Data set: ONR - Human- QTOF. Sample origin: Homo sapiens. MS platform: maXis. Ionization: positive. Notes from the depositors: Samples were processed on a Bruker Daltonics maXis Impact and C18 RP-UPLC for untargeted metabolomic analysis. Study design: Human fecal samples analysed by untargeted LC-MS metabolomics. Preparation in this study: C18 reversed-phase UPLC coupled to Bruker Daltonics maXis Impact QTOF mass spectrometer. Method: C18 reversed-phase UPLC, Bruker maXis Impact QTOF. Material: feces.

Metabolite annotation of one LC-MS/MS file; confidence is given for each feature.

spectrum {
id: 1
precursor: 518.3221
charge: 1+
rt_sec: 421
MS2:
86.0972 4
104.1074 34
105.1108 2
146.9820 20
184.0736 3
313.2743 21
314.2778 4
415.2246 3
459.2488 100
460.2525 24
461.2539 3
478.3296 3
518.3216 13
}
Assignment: Tentative: LPC 16:0 (C24H50NO7P, [M+Na]+). The spectrum gives chain length, not branching or attachment site.
Peak assignments: 86.0972 C5H12N+ | 104.1074 C5H14NO+ | 146.9820 C2H5NaO4P+ | 313.2743 C19H37O3+ | 415.2246 C19H37NaO6P+ loss of C5H13NO | 459.2488 C21H41NaO7P+ loss of C3H9N | 518.3216 C24H50NNaO7P+ precursor

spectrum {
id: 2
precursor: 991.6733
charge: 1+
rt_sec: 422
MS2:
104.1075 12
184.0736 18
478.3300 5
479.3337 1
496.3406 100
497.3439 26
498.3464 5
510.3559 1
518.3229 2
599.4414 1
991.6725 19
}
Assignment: Ion formula C48H101N2O14P2+; adduct and structure open.
Peak assignments: 104.1075 C5H14NO+ | 184.0736 C5H15NO4P+ | 478.3300 C24H49NO6P+ | 496.3406 C24H51NO7P+ | 991.6725 C48H101N2O14P2+ precursor

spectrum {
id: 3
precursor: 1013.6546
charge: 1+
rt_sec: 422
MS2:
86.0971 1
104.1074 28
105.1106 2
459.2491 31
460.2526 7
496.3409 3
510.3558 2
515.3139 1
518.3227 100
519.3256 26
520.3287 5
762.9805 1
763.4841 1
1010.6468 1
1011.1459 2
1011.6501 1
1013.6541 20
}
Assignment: Ion formula C48H100N2NaO14P2+; adduct and structure open. Class: Glycerophospholipids.
Peak assignments: 104.1074 C5H14NO+ | 518.3227 C24H50NNaO7P+

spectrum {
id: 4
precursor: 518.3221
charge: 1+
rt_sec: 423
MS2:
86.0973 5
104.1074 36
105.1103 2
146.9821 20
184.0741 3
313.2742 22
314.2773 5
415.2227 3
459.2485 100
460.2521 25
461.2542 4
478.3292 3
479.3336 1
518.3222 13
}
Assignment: Tentative: LPC 16:0 (C24H50NO7P, [M+Na]+). May be an in-source fragment of 3.
Peak assignments: 86.0973 C5H12N+ | 104.1074 C5H14NO+ | 146.9821 C2H5NaO4P+ | 313.2742 C19H37O3+ | 415.2227 C19H37NaO6P+ loss of C5H13NO | 459.2485 C21H41NaO7P+ loss of C3H9N | 518.3222 C24H50NNaO7P+ precursor

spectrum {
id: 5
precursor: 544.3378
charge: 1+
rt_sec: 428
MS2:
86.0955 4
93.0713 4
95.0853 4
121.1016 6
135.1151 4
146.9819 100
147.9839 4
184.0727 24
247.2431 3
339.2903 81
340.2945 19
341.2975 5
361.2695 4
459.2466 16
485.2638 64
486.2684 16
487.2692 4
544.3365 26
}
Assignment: Ion C26H52NNaO7P+, likely [M+Na]+ of C26H52NO7P; structure open. Class: Glycerophospholipids.
Peak assignments: 95.0853 C7H11+ | 121.1016 C9H13+ | 146.9819 C2H5NaO4P+ | 339.2903 C21H39O3+ | 485.2638 C23H43NaO7P+ loss of C3H9N | 544.3365 C26H52NNaO7P+ precursor

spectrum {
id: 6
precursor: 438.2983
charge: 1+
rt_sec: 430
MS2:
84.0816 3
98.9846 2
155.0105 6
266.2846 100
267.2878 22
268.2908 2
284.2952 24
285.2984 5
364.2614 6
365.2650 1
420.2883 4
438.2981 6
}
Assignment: [M+H]+ of LPE O-16:1, C21H44NO6P; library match, given at the level the spectrum supports. The chain is known only by its carbons and double bonds.
Peak assignments: 84.0816 C5H10N+ | 98.9846 H4O4P+ | 155.0105 C3H8O5P+ | 266.2846 C18H36N+ loss of C3H9O6P | 284.2952 C18H38NO+ loss of C3H7O5P | 364.2614 C18H39NO4P+ loss of C3H6O2 | 420.2883 C21H43NO5P+ loss of H2O | 438.2981 C21H45NO6P+ precursor

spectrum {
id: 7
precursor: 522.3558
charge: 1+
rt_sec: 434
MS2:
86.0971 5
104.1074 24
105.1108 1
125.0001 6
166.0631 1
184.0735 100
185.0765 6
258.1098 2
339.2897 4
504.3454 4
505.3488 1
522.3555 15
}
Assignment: Level 3: LPC 18:1 | C26H52NO7P | [M+H]+. Double-bond position and branching are not determined.
Peak assignments: 86.0971 C5H12N+ | 104.1074 C5H14NO+ | 125.0001 C2H6O4P+ | 184.0735 C5H15NO4P+ | 504.3454 C26H51NO6P+ loss of H2O | 522.3555 C26H53NO7P+ precursor

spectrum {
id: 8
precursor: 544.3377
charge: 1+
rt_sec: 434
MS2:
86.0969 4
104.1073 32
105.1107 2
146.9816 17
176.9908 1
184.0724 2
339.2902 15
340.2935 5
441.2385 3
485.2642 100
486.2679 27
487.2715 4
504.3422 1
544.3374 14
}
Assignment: Level 3: C26H52NO7P | [M+Na]+ | LPC 18:1 or isomer.
Peak assignments: 86.0969 C5H12N+ | 104.1073 C5H14NO+ | 146.9816 C2H5NaO4P+ | 339.2902 C21H39O3+ | 441.2385 C21H39NaO6P+ loss of C5H13NO | 485.2642 C23H43NaO7P+ loss of C3H9N | 544.3374 C26H52NNaO7P+ precursor

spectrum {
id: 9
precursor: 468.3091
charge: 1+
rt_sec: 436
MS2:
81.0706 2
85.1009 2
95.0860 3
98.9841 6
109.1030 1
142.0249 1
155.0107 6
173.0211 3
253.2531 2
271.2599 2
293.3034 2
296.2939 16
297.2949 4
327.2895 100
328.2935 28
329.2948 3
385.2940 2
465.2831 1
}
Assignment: Level 3: LPE 17:0 | C22H46NO7P | [M+H]+. Branching and the place of the chain on the backbone are not determined.
Peak assignments: 98.9841 H4O4P+ | 155.0107 C3H8O5P+ | 327.2895 C20H39O3+ loss of C2H8NO4P

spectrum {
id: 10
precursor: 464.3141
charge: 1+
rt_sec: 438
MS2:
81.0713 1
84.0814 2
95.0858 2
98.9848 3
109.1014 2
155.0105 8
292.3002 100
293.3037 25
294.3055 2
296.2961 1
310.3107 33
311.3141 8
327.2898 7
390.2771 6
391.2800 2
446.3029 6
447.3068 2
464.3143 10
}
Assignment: Ion C23H47NO6P+, likely [M+H]+ of C23H46NO6P; structure open. Class: Glycerophospholipids.
Peak assignments: 155.0105 C3H8O5P+ | 292.3002 C20H38N+ loss of C3H9O6P | 310.3107 C20H40NO+ loss of C3H7O5P | 327.2898 C20H39O3+ loss of C3H8NO3P | 390.2771 C20H41NO4P+ loss of C3H6O2 | 446.3029 C23H45NO5P+ loss of H2O | 464.3143 C23H47NO6P+ precursor
Ranked candidates for C23H46NO6P [M+H]+: CCCCCC=CCC=CCCCCCCCCNCCOP(=O)(O)OCC(O)CO (in silico) (0.14) | something else (0.86)

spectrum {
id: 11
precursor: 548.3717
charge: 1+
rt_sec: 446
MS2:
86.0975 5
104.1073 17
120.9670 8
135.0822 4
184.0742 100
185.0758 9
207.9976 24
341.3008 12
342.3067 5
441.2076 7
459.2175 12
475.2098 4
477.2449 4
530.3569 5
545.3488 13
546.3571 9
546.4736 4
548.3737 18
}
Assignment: Lipid: LPC 20:2 (C28H54NO7P, [M+H]+). Double-bond position and branching are not determined.
Peak assignments: 86.0975 C5H12N+ | 104.1073 C5H14NO+ | 184.0742 C5H15NO4P+ | 548.3737 C28H55NO7P+ precursor

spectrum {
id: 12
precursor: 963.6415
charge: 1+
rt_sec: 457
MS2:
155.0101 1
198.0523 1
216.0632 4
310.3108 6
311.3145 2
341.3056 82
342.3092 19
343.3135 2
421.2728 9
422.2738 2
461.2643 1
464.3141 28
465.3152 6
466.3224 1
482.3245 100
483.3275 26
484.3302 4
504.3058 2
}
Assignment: Ion formula C46H97N2O14P2+; adduct and structure open.
Peak assignments: 216.0632 C5H15NO6P+ | 310.3108 C20H40NO+ | 341.3056 C21H41O3+ | 421.2728 C21H42O6P+ | 464.3141 C23H47NO6P+ | 482.3245 C23H49NO7P+

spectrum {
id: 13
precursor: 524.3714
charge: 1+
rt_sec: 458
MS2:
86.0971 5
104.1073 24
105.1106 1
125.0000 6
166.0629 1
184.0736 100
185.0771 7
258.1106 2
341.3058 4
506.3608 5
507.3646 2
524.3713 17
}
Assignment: Level 3: LPC 18:0 | C26H54NO7P | [M+H]+. Branching and the place of the chain on the backbone are not determined.
Peak assignments: 86.0971 C5H12N+ | 104.1073 C5H14NO+ | 125.0000 C2H6O4P+ | 184.0736 C5H15NO4P+ | 506.3608 C26H53NO6P+ loss of H2O | 524.3713 C26H55NO7P+ precursor

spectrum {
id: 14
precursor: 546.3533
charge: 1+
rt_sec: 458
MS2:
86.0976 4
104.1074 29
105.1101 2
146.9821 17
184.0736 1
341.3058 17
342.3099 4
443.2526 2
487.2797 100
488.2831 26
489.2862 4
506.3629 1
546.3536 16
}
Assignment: C26H54NO7P, seen as [M+Na]+: LPC 18:0.
Peak assignments: 86.0976 C5H12N+ | 104.1074 C5H14NO+ | 146.9821 C2H5NaO4P+ | 341.3058 C21H41O3+ | 487.2797 C23H45NaO7P+ loss of C3H9N | 546.3536 C26H54NNaO7P+ precursor

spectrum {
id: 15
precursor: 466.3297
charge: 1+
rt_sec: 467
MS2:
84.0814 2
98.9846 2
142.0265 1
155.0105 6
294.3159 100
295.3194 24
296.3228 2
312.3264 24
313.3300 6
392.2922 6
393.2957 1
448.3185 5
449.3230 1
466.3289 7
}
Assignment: Ion formula C23H49NO6P+; adduct and structure open.
Peak assignments: 155.0105 C3H8O5P+ | 294.3159 C20H40N+ loss of C3H9O6P | 312.3264 C20H42NO+ loss of C3H7O5P | 392.2922 C20H43NO4P+ loss of C3H6O2 | 448.3185 C23H47NO5P+ loss of H2O | 466.3289 C23H49NO6P+ precursor

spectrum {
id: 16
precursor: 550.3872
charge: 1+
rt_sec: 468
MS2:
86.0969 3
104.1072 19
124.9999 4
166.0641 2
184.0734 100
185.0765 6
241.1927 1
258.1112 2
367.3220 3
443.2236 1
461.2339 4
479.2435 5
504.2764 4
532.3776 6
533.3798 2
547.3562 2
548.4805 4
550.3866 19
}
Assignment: lysophosphatidylcholine; LPC 20:1; C28H56NO7P; [M+H]+. Double-bond position and branching are not determined.
Peak assignments: 104.1072 C5H14NO+ | 124.9999 C2H6O4P+ | 184.0734 C5H15NO4P+ | 532.3776 C28H55NO6P+ loss of H2O | 550.3866 C28H57NO7P+ precursor

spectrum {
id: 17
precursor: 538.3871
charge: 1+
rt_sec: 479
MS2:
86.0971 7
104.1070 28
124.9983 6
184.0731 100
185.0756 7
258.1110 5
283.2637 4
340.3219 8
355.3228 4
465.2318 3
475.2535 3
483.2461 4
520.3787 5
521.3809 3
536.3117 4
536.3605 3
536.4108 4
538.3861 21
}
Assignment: Lipid: LPC 19:0 (C27H56NO7P, [M+H]+). The spectrum gives chain length, not branching or attachment site.
Peak assignments: 86.0971 C5H12N+ | 104.1070 C5H14NO+ | 184.0731 C5H15NO4P+ | 258.1110 C8H21NO6P+ | 340.3219 C21H42NO2+ loss of C6H15O5P | 520.3787 C27H55NO6P+ loss of H2O | 538.3861 C27H57NO7P+ precursor

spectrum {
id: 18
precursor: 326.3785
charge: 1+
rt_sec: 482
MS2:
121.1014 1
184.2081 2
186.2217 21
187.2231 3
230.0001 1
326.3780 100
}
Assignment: Didecyl-dimethylammonium, CCCCCCCCCC[N+](C)(C)CCCCCCCCCC or a close isomer (C22H48N, [M]+). Class: Organonitrogen compounds.
Peak assignments: 186.2217 C12H28N+ loss of C10H20 | 326.3780 C22H48N+ precursor
Ranked candidates for C22H48N [M]+: Didecyl-dimethylammonium, CCCCCCCCCC[N+](C)(C)CCCCCCCCCC (0.96) | something else (0.04)

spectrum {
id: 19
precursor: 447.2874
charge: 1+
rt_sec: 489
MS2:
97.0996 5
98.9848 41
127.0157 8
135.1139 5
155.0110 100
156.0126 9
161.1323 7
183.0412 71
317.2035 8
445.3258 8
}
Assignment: Ion formula C23H44O6P+; adduct and structure open. This ion alone may not settle the call.
Peak assignments: 98.9848 H4O4P+ | 127.0157 C2H8O4P+ | 155.0110 C3H8O5P+ | 161.1323 C12H17+ | 183.0412 C5H12O5P+

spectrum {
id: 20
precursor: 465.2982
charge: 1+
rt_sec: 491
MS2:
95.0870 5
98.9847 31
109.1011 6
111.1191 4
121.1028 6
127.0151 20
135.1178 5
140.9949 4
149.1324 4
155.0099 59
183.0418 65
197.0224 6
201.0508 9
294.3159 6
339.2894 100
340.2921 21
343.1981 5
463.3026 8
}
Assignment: Ion C23H46O7P+, likely [M+H]+ of C23H45O7P; structure open.
Peak assignments: 98.9847 H4O4P+ | 109.1011 C8H13+ | 127.0151 C2H8O4P+ | 135.1178 C10H15+ | 149.1324 C11H17+ | 155.0099 C3H8O5P+ | 183.0418 C5H12O5P+ | 197.0224 C5H10O6P+ | 339.2894 C21H39O3+ loss of C2H7O4P
Ranked candidates for C23H45O7P [M+H]+: CCCCCCCCC=CCCCCCCCC(=O)OCC(O)COP(=O)(O)OCC (0.51) | CCCCCCCCC=CCCCCCCCC(=O)OCC(O)COP(=O)(OC)OC (0.10) | something else (0.39)

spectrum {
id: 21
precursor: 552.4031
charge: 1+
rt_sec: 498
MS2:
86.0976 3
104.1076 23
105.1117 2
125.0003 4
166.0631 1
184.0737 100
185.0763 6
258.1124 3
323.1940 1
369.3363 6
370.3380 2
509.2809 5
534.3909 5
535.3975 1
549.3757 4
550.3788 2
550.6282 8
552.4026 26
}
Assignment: Lipid: LPC 20:0 (C28H58NO7P, [M+H]+).
Peak assignments: 104.1076 C5H14NO+ | 125.0003 C2H6O4P+ | 184.0737 C5H15NO4P+ | 369.3363 C23H45O3+ loss of C5H14NO4P | 534.3909 C28H57NO6P+ loss of H2O | 552.4026 C28H59NO7P+ precursor

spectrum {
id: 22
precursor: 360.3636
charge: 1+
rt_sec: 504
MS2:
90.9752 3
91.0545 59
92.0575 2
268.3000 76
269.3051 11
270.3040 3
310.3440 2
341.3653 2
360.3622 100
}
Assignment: Cetalkonium, CCCCCCCCCCCCCCCC[N+](C)(C)Cc1ccccc1 or a close isomer (C25H46N, [M]+).
Peak assignments: 91.0545 C7H7+ | 268.3000 C18H38N+ loss of C7H8 | 360.3622 C25H46N+ precursor
Ranked candidates for C25H46N [M]+: Cetalkonium, CCCCCCCCCCCCCCCC[N+](C)(C)Cc1ccccc1 (0.97) | something else (0.03)

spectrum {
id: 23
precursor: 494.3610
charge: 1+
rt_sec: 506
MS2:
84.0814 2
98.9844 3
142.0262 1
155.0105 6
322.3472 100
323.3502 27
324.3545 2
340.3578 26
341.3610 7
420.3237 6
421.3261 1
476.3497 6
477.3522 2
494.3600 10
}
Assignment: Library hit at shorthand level: LPE O-20:1 | C25H52NO6P | [M+H]+.
Peak assignments: 155.0105 C3H8O5P+ | 322.3472 C22H44N+ loss of C3H9O6P | 340.3578 C22H46NO+ loss of C3H7O5P | 420.3237 C22H47NO4P+ loss of C3H6O2 | 476.3497 C25H51NO5P+ loss of H2O | 494.3600 C25H53NO6P+ precursor

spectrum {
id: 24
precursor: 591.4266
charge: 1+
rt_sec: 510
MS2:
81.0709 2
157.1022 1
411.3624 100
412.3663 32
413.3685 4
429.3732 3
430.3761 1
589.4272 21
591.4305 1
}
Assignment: Ion C35H59O7+, likely [M+H]+ of C35H58O7; structure open.
Peak assignments: 411.3624 C29H47O+ loss of C6H12O6 | 591.4305 C35H59O7+ precursor
Ranked candidates for C35H58O7 [M+H]+: CCC(CCC(C)C1CCC2C3C(=O)C=C4CC(OC5OC(CO)C(O)C(O)C5O)CCC4(C)C3CCC12C)C(C)C (0.47) | something else (0.53)

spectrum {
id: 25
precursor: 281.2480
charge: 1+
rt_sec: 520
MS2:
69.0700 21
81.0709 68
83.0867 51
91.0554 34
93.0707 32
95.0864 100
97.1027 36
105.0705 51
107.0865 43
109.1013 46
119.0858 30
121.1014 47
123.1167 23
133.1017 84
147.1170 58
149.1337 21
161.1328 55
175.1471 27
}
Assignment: Ion formula C18H33O2+; adduct and structure open.
Peak assignments: 69.0700 C5H9+ | 81.0709 C6H9+ | 83.0867 C6H11+ loss of C12H22O2 | 91.0554 C7H7+ loss of C11H26O2 | 93.0707 C7H9+ loss of C11H24O2 | 95.0864 C7H11+ loss of C11H22O2 | 105.0705 C8H9+ loss of C10H24O2 | 107.0865 C8H11+ loss of C10H22O2 | 109.1013 C8H13+ loss of C10H20O2 | 119.0858 C9H11+ loss of C9H22O2 | 121.1014 C9H13+ loss of C9H20O2 | 123.1167 C9H15+ loss of C9H18O2 | 133.1017 C10H13+ loss of C8H20O2 | 147.1170 C11H15+ loss of C7H18O2 | 149.1337 C11H17+ loss of C7H16O2

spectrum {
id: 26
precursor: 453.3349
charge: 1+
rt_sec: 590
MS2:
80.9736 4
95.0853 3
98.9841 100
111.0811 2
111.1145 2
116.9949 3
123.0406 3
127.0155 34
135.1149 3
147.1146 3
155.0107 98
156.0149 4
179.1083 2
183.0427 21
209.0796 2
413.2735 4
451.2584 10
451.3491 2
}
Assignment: Ion C23H50O6P+, likely [M+H]+ of C23H49O6P; structure open.
Peak assignments: 80.9736 H2O3P+ | 98.9841 H4O4P+ | 127.0155 C2H8O4P+ | 155.0107 C3H8O5P+ | 183.0427 C5H12O5P+
Ranked candidates for C23H49O6P [M+H]+: CCCCCCCCCCCCCCCCCCOCC(O)COP(=O)(O)OCC (in silico) (0.12) | CC(C)CCCC(C)CCCC(C)CCCC(C)CCOCC(O)COP(=O)(O)O (0.06) | something else (0.82)

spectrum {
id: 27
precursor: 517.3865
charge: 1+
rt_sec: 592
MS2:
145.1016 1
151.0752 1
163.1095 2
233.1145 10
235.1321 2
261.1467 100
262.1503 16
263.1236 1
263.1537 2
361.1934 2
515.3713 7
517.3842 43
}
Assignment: Ion C30H54NaO5+, likely [M+Na]+ of C30H54O5; structure open.
Peak assignments: 233.1145 C12H18NaO3+ | 261.1467 C14H22NaO3+ | 517.3842 C30H54NaO5+ precursor

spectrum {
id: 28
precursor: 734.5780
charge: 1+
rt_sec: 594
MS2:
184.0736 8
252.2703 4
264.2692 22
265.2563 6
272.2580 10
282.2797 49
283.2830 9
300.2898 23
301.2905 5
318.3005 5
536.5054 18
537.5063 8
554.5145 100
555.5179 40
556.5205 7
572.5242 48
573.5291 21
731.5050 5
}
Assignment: Ion C40H80NO10+, likely [M+H]+ of C40H79NO10; structure open. Class: Sphingolipids.
Peak assignments: 264.2692 C18H34N+ | 272.2580 C16H34NO2+ | 282.2797 C18H36NO+ | 300.2898 C18H38NO2+ | 318.3005 C18H40NO3+ | 536.5054 C34H66NO3+ loss of C6H14O7 | 554.5145 C34H68NO4+ loss of C6H12O6 | 572.5242 C34H70NO5+ loss of C6H10O5

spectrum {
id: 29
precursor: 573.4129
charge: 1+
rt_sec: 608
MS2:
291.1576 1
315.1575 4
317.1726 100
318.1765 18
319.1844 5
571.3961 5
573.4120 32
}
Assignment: Ion C33H58NaO6+, likely [M+Na]+ of C33H58O6; structure open.
Peak assignments: 315.1575 C17H24NaO4+ | 317.1726 C17H26NaO4+ | 573.4120 C33H58NaO6+ precursor
